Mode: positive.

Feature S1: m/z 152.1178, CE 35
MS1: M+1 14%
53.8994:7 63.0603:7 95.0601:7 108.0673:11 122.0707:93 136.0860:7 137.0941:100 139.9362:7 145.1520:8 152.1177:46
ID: C8H14N3+; most likely C8H13N3 as [M+H]+. No structure assigned. Confidence 0.98. Retention 7.2 min.
Assigned peaks: 95.0601 = C5H7N2+ (loss of C3H7N) | 108.0673 = C6H8N2+• | 122.0707 = C6H8N3+ (loss of C2H6) | 136.0860 = C7H10N3+ (loss of CH4) | 137.0941 = C7H11N3+• | 152.1177 = C8H14N3+ (precursor)

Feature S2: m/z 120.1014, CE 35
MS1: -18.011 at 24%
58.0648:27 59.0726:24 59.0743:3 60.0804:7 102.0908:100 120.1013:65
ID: The ion is C5H14NO2+. Confidence 1.00. Retention 6.7 min.
Candidates for C5H13NO2 [M+H]+, with the chance of each: 47% 1-hydroxy-2-(trimethylazaniumyl)ethanolate, C[N+](C)(C)CC([O-])O | 53% other
Assigned peaks: 58.0648 = C3H8N+ (loss of C2H6O2) | 60.0804 = C3H10N+ (loss of C2H4O2) | 102.0908 = C5H12NO+ (loss of H2O) | 120.1013 = C5H14NO2+ (precursor)

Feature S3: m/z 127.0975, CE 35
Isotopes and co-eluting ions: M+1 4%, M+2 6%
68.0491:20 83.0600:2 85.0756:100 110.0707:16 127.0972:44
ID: C5H11N4+; most likely C5H10N4 as [M+H]+. No structure assigned. Confidence 0.87. Retention 6.7 min.
Candidates for C5H10N4 [M+H]+, with the chance of each: 31% 2-(3-cyanopropyl)guanidine, N#CCCCN=C(N)N | 4% 5,6-dihydro-1H-pyridazine-2-carboximidamide, N=C(N)N1C=CCCN1 | 65% other
Assigned peaks: 68.0491 = C4H6N+ (loss of CH5N3) | 85.0756 = C4H9N2+ (loss of CH2N2) | 110.0707 = C5H8N3+ (loss of NH3) | 127.0972 = C5H11N4+ (precursor)

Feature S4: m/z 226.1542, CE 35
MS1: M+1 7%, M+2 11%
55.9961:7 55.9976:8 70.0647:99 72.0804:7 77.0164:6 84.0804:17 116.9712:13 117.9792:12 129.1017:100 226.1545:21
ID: The ion is C11H20N3O2+. Confidence 1.00. Retention 7.1 min.
Candidates for C11H19N3O2 [M+H]+, with the chance of each: 15% N-(2-oxoazepan-3-yl)pyrrolidine-2-carboxamide, O=C(NC1CCCCNC1=O)C1CCCN1 | 85% other
Assigned peaks: 70.0647 = C4H8N+ | 72.0804 = C4H10N+ | 84.0804 = C5H10N+ | 129.1017 = C6H13N2O+ (loss of C5H7NO) | 226.1545 = C11H20N3O2+ (precursor)

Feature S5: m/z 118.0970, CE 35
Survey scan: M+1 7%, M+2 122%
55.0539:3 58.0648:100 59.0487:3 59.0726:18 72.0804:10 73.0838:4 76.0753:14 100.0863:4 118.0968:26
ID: C4H12N3O+; most likely C4H11N3O as [M+H]+. No structure assigned. Confidence 0.98. Retention 6.7 min.
Candidates for C4H11N3O [M+H]+, with the chance of each: 26% 2-(3-hydroxypropyl)guanidine, N=C(N)NCCCO | 74% other
Assigned peaks: 58.0648 = C3H8N+ (loss of CH4N2O) | 76.0753 = C3H10NO+ (loss of CH2N2) | 118.0968 = C4H12N3O+ (precursor)

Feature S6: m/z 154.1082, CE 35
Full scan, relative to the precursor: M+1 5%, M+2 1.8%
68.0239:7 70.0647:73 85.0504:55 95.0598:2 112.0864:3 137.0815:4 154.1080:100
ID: C6H12N5+; most likely C6H11N5 as [M+H]+. No structure assigned. Confidence 0.99. Retention 6.9 min.
Candidates for C6H11N5 [M+H]+, with the chance of each: 6% 6-propyl-1,3,5-triazine-2,4-diamine, CCCc1nc(N)nc(N)n1 | 5% 6-propan-2-yl-1,3,5-triazine-2,4-diamine, CC(C)c1nc(N)nc(N)n1 | 89% other
Assigned peaks: 70.0647 = C4H8N+ (loss of C2H4N4) | 112.0864 = C5H10N3+ (loss of CH2N2) | 137.0815 = C6H9N4+ (loss of NH3) | 154.1080 = C6H12N5+ (precursor)

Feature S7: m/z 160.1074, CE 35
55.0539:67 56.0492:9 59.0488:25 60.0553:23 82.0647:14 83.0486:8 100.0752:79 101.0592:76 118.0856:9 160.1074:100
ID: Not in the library, but it fragments like 4-guanidinobutanoic acid (NC(N)=NCCCC(=O)O) offset by +14.0157 = +CH2. Likely C6H13N3O2, observed as [M+H]+. Treat the relationship as a lead only. Retention 6.8 min.
Assigned peaks: 55.0539 = C4H7+ | 56.0492 = C3H6N+ | 59.0488 = C3H7O+ | 82.0647 = C5H8N+ (loss of CH6N2O2) | 83.0486 = C5H7O+ (loss of CH7N3O) | 100.0752 = C5H10NO+ (loss of CH4N2O) | 101.0592 = C5H9O2+ (loss of CH5N3) | 118.0856 = C5H12NO2+ (loss of CH2N2) | 160.1074 = C6H14N3O2+ (precursor)

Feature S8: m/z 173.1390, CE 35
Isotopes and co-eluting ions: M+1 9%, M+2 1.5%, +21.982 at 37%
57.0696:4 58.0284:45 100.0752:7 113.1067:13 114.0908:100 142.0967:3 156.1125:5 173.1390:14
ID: C7H17N4O+; most likely C7H16N4O as [M+H]+. No structure assigned. Confidence 0.99. Retention 7.2 min.
Candidates for C7H16N4O [M+H]+, with the chance of each: 43% 5-(diaminomethylideneamino)-N-methylpentanamide, CNC(=O)CCCCN=C(N)N | 57% other
Assigned peaks: 58.0284 = C2H4NO+ | 100.0752 = C5H10NO+ (loss of C2H7N3) | 113.1067 = C6H13N2+ (loss of CH4N2O) | 114.0908 = C6H12NO+ (loss of CH5N3) | 156.1125 = C7H14N3O+ (loss of NH3) | 173.1390 = C7H17N4O+ (precursor)

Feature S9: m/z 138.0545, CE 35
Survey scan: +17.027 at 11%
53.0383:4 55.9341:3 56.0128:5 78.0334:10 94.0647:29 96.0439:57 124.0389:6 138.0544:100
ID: Homarine, C7H7NO2, [M+H]+, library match (level 2). SMILES C[n+]1ccccc1C(=O)[O-]. Retention 7.1 min.
Assigned peaks: 53.0383 = C4H5+ (loss of C3H3NO2) | 78.0334 = C5H4N+ (loss of C2H4O2) | 94.0647 = C6H8N+ (loss of CO2) | 96.0439 = C5H6NO+ (loss of C2H2O) | 124.0389 = C6H6NO2+ (loss of CH2) | 138.0544 = C7H8NO2+ (precursor)

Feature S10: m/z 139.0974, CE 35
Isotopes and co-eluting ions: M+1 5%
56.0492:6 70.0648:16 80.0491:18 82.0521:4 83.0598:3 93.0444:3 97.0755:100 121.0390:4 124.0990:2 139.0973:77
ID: C6H11N4+; most likely C6H10N4 as [M+H]+. No structure assigned. Confidence 0.89. Retention 6.7 min.
Candidates for C6H10N4 [M+H]+, with the chance of each: 10% 3,5-dimethylpyrazole-1-carboximidamide, Cc1cc(C)n(C(=N)N)n1 | 4% 1,7-dimethyl-3H-1,3,5-triazepin-2-imine, CC1=CN=CNC(=N)N1C | 86% other
Assigned peaks: 56.0492 = C3H6N+ (loss of C3H5N3) | 70.0648 = C4H8N+ (loss of C2H3N3) | 80.0491 = C5H6N+ (loss of CH5N3) | 97.0755 = C5H9N2+ (loss of CH2N2) | 139.0973 = C6H11N4+ (precursor)

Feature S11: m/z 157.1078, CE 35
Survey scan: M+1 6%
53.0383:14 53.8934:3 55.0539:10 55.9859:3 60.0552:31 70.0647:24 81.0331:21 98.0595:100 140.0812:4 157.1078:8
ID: C6H13N4O+; most likely C6H12N4O as [M+H]+. No structure assigned. Confidence 0.97. Retention 6.9 min.
Assigned peaks: 53.0383 = C4H5+ | 55.0539 = C4H7+ | 70.0647 = C4H8N+ (loss of C2H5N3O) | 98.0595 = C5H8NO+ (loss of CH5N3) | 140.0812 = C6H10N3O+ (loss of NH3) | 157.1078 = C6H13N4O+ (precursor)

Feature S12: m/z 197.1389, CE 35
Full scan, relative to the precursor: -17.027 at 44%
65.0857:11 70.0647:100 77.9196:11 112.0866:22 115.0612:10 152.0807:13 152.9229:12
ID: The ion is C9H17N4O+. Confidence 0.99. Retention 7.1 min.
Assigned peaks: 70.0647 = C4H8N+ | 112.0866 = C5H10N3+ (loss of C4H7NO) | 152.0807 = C7H10N3O+ (loss of C2H7N)

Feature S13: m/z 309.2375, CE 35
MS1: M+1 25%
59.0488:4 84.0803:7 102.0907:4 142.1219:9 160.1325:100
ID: C14H33N2O5+; most likely C14H32N2O5 as [M+H]+. No structure assigned. Confidence 0.96. Retention 6.6 min.
Candidates for C14H32N2O5 [M+H]+, with the chance of each: 12% CC(O)CN(CC[N+]([O-])(CC(C)O)CC(C)O)CC(C)O (in silico) | 6% CC(O)CN(CCN(CC(C)O)CC(O)CO)CC(C)O (in silico) | 82% other
Assigned peaks: 84.0803 = C5H10N+ | 102.0907 = C5H12NO+ | 142.1219 = C8H16NO+ | 160.1325 = C8H18NO2+

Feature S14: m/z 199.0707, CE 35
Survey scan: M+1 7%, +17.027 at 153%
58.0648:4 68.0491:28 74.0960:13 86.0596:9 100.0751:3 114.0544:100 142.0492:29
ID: The ion is C8H11N2O4+. Confidence 0.98. Retention 6.7 min.
Assigned peaks: 58.0648 = C3H8N+ | 68.0491 = C4H6N+ | 86.0596 = C4H8NO+ | 114.0544 = C5H8NO2+ (loss of C3H3NO2) | 142.0492 = C6H8NO3+ (loss of C2H3NO)

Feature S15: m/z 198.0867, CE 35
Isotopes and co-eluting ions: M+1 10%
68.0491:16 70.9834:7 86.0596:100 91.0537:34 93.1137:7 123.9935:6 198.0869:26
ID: The ion is C8H12N3O3+. Confidence 0.99. Retention 6.7 min.
Assigned peaks: 68.0491 = C4H6N+ | 86.0596 = C4H8NO+ | 91.0537 = C7H7+ | 198.0869 = C8H12N3O3+ (precursor)

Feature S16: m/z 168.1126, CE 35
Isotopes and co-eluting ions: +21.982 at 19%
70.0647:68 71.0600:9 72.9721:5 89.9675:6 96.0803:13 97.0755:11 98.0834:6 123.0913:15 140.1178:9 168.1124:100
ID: The ion is C8H14N3O+. Confidence 1.00. Retention 6.7 min.
Assigned peaks: 70.0647 = C4H8N+ (loss of C4H6N2O) | 71.0600 = C3H7N2+ (loss of C5H7NO) | 96.0803 = C6H10N+ (loss of C2H4N2O) | 97.0755 = C5H9N2+ (loss of C3H5NO) | 123.0913 = C7H11N2+ (loss of CH3NO) | 140.1178 = C7H14N3+ (loss of CO) | 168.1124 = C8H14N3O+ (precursor)

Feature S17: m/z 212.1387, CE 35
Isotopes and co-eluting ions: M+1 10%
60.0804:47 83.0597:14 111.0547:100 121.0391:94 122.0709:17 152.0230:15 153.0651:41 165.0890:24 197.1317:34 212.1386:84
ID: The ion is C10H18N3O2+. Confidence 0.96. Retention 7.1 min.
Candidates for C10H18N3O2 [M]+, with the chance of each: 18% COC(=O)C(Cc1cnc[nH]1)[N+](C)(C)C | 82% other
Assigned peaks: 60.0804 = C3H10N+ | 83.0597 = C4H7N2+ | 111.0547 = C5H7N2O+ | 122.0709 = C6H8N3+ (loss of C4H10O2) | 153.0651 = C7H9N2O2+ (loss of C3H9N) | 165.0890 = C8H11N3O+• | 212.1386 = C10H18N3O2+ (precursor)

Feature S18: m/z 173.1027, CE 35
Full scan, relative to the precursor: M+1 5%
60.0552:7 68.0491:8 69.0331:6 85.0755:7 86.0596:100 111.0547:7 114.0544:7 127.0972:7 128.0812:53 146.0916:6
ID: C6H13N4O2+; most likely C6H12N4O2 as [M+H]+. No structure assigned. Class: Carboxylic acids and derivatives. Confidence 0.96. Retention 6.5 min.
Assigned peaks: 68.0491 = C4H6N+ | 69.0331 = C4H5O+ | 85.0755 = C4H9N2+ (loss of C2H4N2O2) | 86.0596 = C4H8NO+ (loss of C2H5N3O) | 111.0547 = C5H7N2O+ (loss of CH6N2O) | 114.0544 = C5H8NO2+ (loss of CH5N3) | 127.0972 = C5H11N4+ (loss of CH2O2) | 128.0812 = C5H10N3O+ (loss of CH3NO) | 146.0916 = C5H12N3O2+ (loss of HCN)

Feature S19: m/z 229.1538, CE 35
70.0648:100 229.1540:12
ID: C11H21N2O3+; most likely C11H20N2O3 as [M+H]+. No structure assigned. Confidence 0.99. Retention 6.6 min.
Candidates for C11H20N2O3 [M+H]+, with the chance of each: 33% Pro-ile, CCC(C)C(NC(=O)C1CCCN1)C(=O)O | 67% other
Assigned peaks: 70.0648 = C4H8N+ | 229.1540 = C11H21N2O3+ (precursor)

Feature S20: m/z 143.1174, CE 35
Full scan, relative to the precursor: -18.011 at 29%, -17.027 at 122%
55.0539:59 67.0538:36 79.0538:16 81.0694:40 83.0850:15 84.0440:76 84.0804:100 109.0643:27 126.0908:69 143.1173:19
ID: C7H15N2O+; most likely C7H14N2O as [M+H]+. No structure assigned. Confidence 0.73. Retention 6.9 min.
Assigned peaks: 55.0539 = C4H7+ (loss of C3H8N2O) | 67.0538 = C5H7+ (loss of C2H8N2O) | 79.0538 = C6H7+ (loss of CH8N2O) | 81.0694 = C6H9+ (loss of CH6N2O) | 83.0850 = C6H11+ (loss of CH4N2O) | 84.0440 = C4H6NO+ (loss of C3H9N) | 84.0804 = C5H10N+ (loss of C2H5NO) | 126.0908 = C7H12NO+ (loss of NH3) | 143.1173 = C7H15N2O+ (precursor)

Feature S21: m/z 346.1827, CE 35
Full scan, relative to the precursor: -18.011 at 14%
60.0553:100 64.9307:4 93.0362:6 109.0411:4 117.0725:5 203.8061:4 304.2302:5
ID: Not annotated. Retention 7.3 min.

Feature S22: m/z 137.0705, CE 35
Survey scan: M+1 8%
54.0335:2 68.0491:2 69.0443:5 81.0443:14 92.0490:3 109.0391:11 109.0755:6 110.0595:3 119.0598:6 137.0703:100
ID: The ion is C7H9N2O+. Confidence 1.00. Retention 6.8 min.
Assigned peaks: 54.0335 = C3H4N+ (loss of C4H5NO) | 68.0491 = C4H6N+ (loss of C3H3NO) | 69.0443 = C3H5N2+ (loss of C4H4O) | 81.0443 = C4H5N2+ (loss of C3H4O) | 92.0490 = C6H6N+ (loss of CH3NO) | 109.0391 = C5H5N2O+ (loss of C2H4) | 109.0755 = C6H9N2+ (loss of CO) | 110.0595 = C6H8NO+ (loss of HCN) | 119.0598 = C7H7N2+ (loss of H2O) | 137.0703 = C7H9N2O+ (precursor)

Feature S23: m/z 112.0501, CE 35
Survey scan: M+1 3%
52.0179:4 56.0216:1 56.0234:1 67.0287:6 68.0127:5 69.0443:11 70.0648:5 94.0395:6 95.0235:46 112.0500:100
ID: Putatively Cytosine (C4H5N3O, [M+H]+): Nc1ccnc(=O)[nH]1. Retention 7.0 min.
Assigned peaks: 52.0179 = C3H2N+ (loss of CH4N2O) | 67.0287 = C3H3N2+ (loss of CH3NO) | 68.0127 = C3H2NO+ (loss of CH4N2) | 69.0443 = C3H5N2+ (loss of HNCO) | 94.0395 = C4H4N3+ (loss of H2O) | 95.0235 = C4H3N2O+ (loss of NH3) | 112.0500 = C4H6N3O+ (precursor)

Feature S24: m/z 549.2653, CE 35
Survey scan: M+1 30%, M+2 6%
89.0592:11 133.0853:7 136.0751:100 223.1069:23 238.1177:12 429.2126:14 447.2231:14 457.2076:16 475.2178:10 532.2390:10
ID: C25H37N6O8+; most likely C25H36N6O8 as [M+H]+. No structure assigned. Class: Polypeptides. Confidence 0.91. Retention 6.8 min.
Assigned peaks: 89.0592 = C4H9O2+ | 133.0853 = C6H13O3+ | 136.0751 = C8H10NO+ | 223.1069 = C11H15N2O3+ | 238.1177 = C11H16N3O3+ | 532.2390 = C25H34N5O8+ (loss of NH3)

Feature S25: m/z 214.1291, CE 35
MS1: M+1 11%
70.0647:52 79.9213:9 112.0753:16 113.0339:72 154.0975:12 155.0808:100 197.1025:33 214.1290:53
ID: C8H16N5O2+; most likely C8H15N5O2 as [M+H]+. No structure assigned. Confidence 0.99. Retention 7.0 min.
Assigned peaks: 70.0647 = C4H8N+ | 112.0753 = C6H10NO+ | 113.0339 = C4H5N2O2+ | 154.0975 = C7H12N3O+ (loss of CH4N2O) | 155.0808 = C7H11N2O2+ (loss of CH5N3) | 197.1025 = C8H13N4O2+ (loss of NH3) | 214.1290 = C8H16N5O2+ (precursor)

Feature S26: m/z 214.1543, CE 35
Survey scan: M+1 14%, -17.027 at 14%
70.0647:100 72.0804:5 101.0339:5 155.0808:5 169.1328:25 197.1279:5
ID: C10H20N3O2+; most likely C10H19N3O2 as [M+H]+. No structure assigned. Class: Carboxylic acids and derivatives. Confidence 0.98. Retention 6.8 min.
Assigned peaks: 70.0647 = C4H8N+ | 72.0804 = C4H10N+ | 101.0339 = C3H5N2O2+ | 155.0808 = C7H11N2O2+ (loss of C3H9N) | 169.1328 = C9H17N2O+ (loss of CH3NO) | 197.1279 = C10H17N2O2+ (loss of NH3)

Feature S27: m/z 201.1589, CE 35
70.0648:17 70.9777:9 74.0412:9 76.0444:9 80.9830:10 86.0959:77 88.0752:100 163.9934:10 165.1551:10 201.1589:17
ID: C10H21N2O2+; most likely C10H20N2O2 as [M+H]+. No structure assigned. Confidence 0.91. Retention 6.8 min.
Assigned peaks: 70.0648 = C4H8N+ | 86.0959 = C5H12N+ | 88.0752 = C4H10NO+ | 201.1589 = C10H21N2O2+ (precursor)

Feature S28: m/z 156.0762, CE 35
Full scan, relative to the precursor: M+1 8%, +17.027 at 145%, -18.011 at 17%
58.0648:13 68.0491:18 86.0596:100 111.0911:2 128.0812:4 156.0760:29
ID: C6H10N3O2+; most likely C6H9N3O2 as [M+H]+. No structure assigned. Confidence 0.99. Retention 6.6 min.
Assigned peaks: 58.0648 = C3H8N+ (loss of C3H2N2O2) | 68.0491 = C4H6N+ (loss of C2H4N2O2) | 86.0596 = C4H8NO+ (loss of C2H2N2O) | 128.0812 = C5H10N3O+ (loss of CO) | 156.0760 = C6H10N3O2+ (precursor)

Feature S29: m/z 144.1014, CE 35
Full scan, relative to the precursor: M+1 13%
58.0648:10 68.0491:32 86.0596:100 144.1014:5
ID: The ion is C7H14NO2+. Confidence 1.00. Retention 6.8 min.
Assigned peaks: 58.0648 = C3H8N+ (loss of C4H6O2) | 68.0491 = C4H6N+ (loss of C3H8O2) | 86.0596 = C4H8NO+ (loss of C3H6O) | 144.1014 = C7H14NO2+ (precursor)

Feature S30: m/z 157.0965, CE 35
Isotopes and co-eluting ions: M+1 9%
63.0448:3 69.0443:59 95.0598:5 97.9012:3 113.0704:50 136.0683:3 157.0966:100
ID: The ion is C7H13N2O2+. Confidence 0.99. Retention 6.7 min.
Assigned peaks: 69.0443 = C3H5N2+ (loss of C4H8O2) | 95.0598 = C5H7N2+ (loss of C2H6O2) | 113.0704 = C5H9N2O+ (loss of C2H4O) | 157.0966 = C7H13N2O2+ (precursor)

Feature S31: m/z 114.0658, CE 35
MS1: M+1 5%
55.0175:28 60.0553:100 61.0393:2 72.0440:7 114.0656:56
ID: C4H8N3O+; most likely C4H7N3O as [M+H]+. No structure assigned. Class: Carboxylic acids and derivatives. Confidence 0.99. Retention 6.8 min.
Candidates for C4H7N3O [M+H]+, with the chance of each: 25% N-(diaminomethylidene)prop-2-enamide, C=CC(=O)N=C(N)N | 75% other
Assigned peaks: 55.0175 = C3H3O+ (loss of CH5N3) | 72.0440 = C3H6NO+ (loss of CH2N2) | 114.0656 = C4H8N3O+ (precursor)

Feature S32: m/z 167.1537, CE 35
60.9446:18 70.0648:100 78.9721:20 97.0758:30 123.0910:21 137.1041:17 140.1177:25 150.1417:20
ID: The ion is C10H19N2+. Confidence 0.98. Retention 6.6 min.
Assigned peaks: 70.0648 = C4H8N+ (loss of C6H11N) | 97.0758 = C5H9N2+ (loss of C5H10) | 123.0910 = C7H11N2+ (loss of C3H8)

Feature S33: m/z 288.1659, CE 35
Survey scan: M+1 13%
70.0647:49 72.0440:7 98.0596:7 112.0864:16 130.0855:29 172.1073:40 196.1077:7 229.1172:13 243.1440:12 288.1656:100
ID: C11H22N5O4+; most likely C11H21N5O4 as [M+H]+. No structure assigned. Confidence 0.93. Retention 7.0 min.
Assigned peaks: 70.0647 = C4H8N+ | 72.0440 = C3H6NO+ | 98.0596 = C5H8NO+ | 112.0864 = C5H10N3+ | 130.0855 = C6H12NO2+ | 172.1073 = C7H14N3O2+ | 196.1077 = C9H14N3O2+ (loss of C2H8N2O2) | 229.1172 = C10H17N2O4+ (loss of CH5N3) | 243.1440 = C10H19N4O3+ (loss of CH3NO) | 288.1656 = C11H22N5O4+ (precursor)

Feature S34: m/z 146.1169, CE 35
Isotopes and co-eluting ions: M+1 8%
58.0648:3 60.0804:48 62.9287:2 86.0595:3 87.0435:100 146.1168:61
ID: The ion is C7H16NO2+. Confidence 1.00. Retention 6.6 min.
Assigned peaks: 60.0804 = C3H10N+ (loss of C4H6O2) | 87.0435 = C4H7O2+ (loss of C3H9N) | 146.1168 = C7H16NO2+ (precursor)

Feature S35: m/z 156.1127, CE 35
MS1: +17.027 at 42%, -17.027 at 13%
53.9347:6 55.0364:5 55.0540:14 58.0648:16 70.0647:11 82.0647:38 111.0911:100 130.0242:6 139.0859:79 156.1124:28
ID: The ion is C7H14N3O+. Confidence 1.00. Retention 7.1 min.
Assigned peaks: 55.0540 = C4H7+ | 58.0648 = C3H8N+ (loss of C4H6N2O) | 70.0647 = C4H8N+ (loss of C3H6N2O) | 82.0647 = C5H8N+ (loss of C2H6N2O) | 111.0911 = C6H11N2+ (loss of CH3NO) | 139.0859 = C7H11N2O+ (loss of NH3) | 156.1124 = C7H14N3O+ (precursor)

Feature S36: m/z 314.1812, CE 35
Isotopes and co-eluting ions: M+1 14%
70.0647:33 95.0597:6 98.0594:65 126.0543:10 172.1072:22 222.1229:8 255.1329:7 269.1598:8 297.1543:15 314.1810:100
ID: C13H24N5O4+; most likely C13H23N5O4 as [M+H]+. No structure assigned. Class: Carboxylic acids and derivatives. Confidence 0.97. Retention 6.7 min.
Candidates for C13H23N5O4 [M+H]+, with the chance of each: 15% COC(=O)C(CCCN=C(N)N)NC(=O)C1CCCN1C=O (in silico) | 85% other
Assigned peaks: 70.0647 = C4H8N+ | 95.0597 = C5H7N2+ | 98.0594 = C5H8NO+ | 126.0543 = C6H8NO2+ | 172.1072 = C7H14N3O2+ | 222.1229 = C11H16N3O2+ (loss of C2H8N2O2) | 255.1329 = C12H19N2O4+ (loss of CH5N3) | 269.1598 = C12H21N4O3+ (loss of CH3NO) | 297.1543 = C13H21N4O4+ (loss of NH3) | 314.1810 = C13H24N5O4+ (precursor)

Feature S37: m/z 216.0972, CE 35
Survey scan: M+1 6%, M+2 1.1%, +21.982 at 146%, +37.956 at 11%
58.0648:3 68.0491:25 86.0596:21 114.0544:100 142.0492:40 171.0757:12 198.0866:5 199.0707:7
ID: C8H14N3O4+; most likely C8H13N3O4 as [M+H]+. No structure assigned. Class: Carboxylic acids and derivatives. Confidence 0.99. Retention 6.7 min.
Candidates for C8H13N3O4 [M+H]+, with the chance of each: 12% NC(=O)CNC(=O)C1CC(O)CN1C=O (in silico) | 4% NC(=O)CNC(=O)CN1CC(O)CC1=O | 84% other
Assigned peaks: 68.0491 = C4H6N+ | 86.0596 = C4H8NO+ | 114.0544 = C5H8NO2+ | 142.0492 = C6H8NO3+ (loss of C2H6N2O) | 171.0757 = C7H11N2O3+ (loss of CH3NO) | 198.0866 = C8H12N3O3+ (loss of H2O) | 199.0707 = C8H11N2O4+ (loss of NH3)

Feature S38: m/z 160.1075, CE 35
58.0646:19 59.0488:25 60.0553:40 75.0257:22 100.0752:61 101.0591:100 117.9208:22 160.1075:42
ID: C6H14N3O2+; most likely C6H13N3O2 as [M+H]+. No structure assigned. Confidence 0.93. Retention 7.2 min.
Candidates for C6H13N3O2 [M+H]+, with the chance of each: 20% delta-guanidinovaleric acid, N=C(N)NCCCCC(=O)O | 80% other
Assigned peaks: 58.0646 = C3H8N+ | 59.0488 = C3H7O+ | 100.0752 = C5H10NO+ (loss of CH4N2O) | 101.0591 = C5H9O2+ (loss of CH5N3) | 160.1075 = C6H14N3O2+ (precursor)

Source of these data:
Source: Homo sapiens
Instrument: Obitrap ID-X Tribrid
Run details: decomposition stage: Skeletonised; clinical group: deceased body donor; method: HILIC, positive ESI, metabolomics; material: tibial bone; time: 834 days post-mortem
Dataset: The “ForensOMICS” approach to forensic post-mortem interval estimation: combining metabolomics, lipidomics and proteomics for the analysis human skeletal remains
